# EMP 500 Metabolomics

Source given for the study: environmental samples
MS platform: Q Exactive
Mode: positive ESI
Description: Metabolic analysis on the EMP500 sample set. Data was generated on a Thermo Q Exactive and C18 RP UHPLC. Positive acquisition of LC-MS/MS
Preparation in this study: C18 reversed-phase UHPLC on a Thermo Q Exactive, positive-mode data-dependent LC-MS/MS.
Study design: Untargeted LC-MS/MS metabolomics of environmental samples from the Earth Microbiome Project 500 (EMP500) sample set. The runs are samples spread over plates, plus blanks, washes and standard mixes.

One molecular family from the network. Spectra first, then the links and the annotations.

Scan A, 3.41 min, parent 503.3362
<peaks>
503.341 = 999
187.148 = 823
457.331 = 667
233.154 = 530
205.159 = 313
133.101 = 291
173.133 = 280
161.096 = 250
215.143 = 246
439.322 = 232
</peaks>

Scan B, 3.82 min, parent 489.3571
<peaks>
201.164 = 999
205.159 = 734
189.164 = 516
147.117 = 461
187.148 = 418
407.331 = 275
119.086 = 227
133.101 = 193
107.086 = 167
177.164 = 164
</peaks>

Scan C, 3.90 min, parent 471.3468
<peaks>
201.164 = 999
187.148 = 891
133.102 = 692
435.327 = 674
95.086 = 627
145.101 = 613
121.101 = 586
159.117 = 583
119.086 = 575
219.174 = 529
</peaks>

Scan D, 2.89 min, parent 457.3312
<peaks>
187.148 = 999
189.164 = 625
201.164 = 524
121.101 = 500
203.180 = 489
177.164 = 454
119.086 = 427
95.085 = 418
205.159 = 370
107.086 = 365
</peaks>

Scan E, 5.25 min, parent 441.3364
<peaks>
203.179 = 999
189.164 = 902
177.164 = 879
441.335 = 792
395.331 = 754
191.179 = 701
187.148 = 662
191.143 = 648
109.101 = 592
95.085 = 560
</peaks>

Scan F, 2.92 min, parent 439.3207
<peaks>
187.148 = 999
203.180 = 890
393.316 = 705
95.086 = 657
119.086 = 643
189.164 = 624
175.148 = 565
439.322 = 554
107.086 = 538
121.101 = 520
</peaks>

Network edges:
D to B: +32.026, +CH4O
C to B: +18.010, +H2O
B to A: +13.979, +O -H2
F to D: +18.010, +H2O
E to D: +15.995, +O

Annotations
B: Formula C30H48O5, ion [M+H]+. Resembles euscaphic acid (CC1CCC2(C(=O)O)CCC3(C)C(=CCC4C5(C)CC(O)C(O)C(C)(C)C5CCC43C)C2C1(C)O) but not peak for peak; possibly an isomer. Could also be arjunic acid (CC1(C)CCC2(C(=O)O)CCC3(C)C(=CCC4C5(C)CC(O)C(O)C(C)(C)C5CCC43C)C2C1O).
D: The ion is C29H45O4+.
C: C30H47O4+; most likely C30H46O4 as [M+H]+. No structure assigned. (p = 0.84)
A: Level 3: related to the [M+H-H2O]+ ion of arjunic acid, CC1(C)CCC2(C(=O)O)CCC3(C)C(=CCC4C5(C)CC(O)C(O)C(C)(C)C5CCC43C)C2C1O, with +O2 (+31.9898 Da). That gives C30H47O6+. The link is tentative.
F: Assigned ions: 393.316 C28H41O+, 203.180 C15H23+, 187.148 C14H19+, 95.086 C7H11+. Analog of 3-Hydroxy-11-ursen-28,13-olide (CC1CCC23CCC4(C)C5(C)CCC6C(C)(C)C(O)CCC6(C)C5C=CC4(OC2=O)C3C1C); mass difference -16.0313, -CH4. That gives C29H42O3 ([M+H]+). The formula is firmer than the structure.
E: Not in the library, but it fragments like Ursolic acid (CC1CCC2(C(=O)O)CCC3(C)C(=CCC4C5(C)CCC(O)C(C)(C)C5CCC43C)C2C1C) offset by -16.0313 = -CH4. Ion C29H45O3+, neutral C29H44O3. The link is tentative.
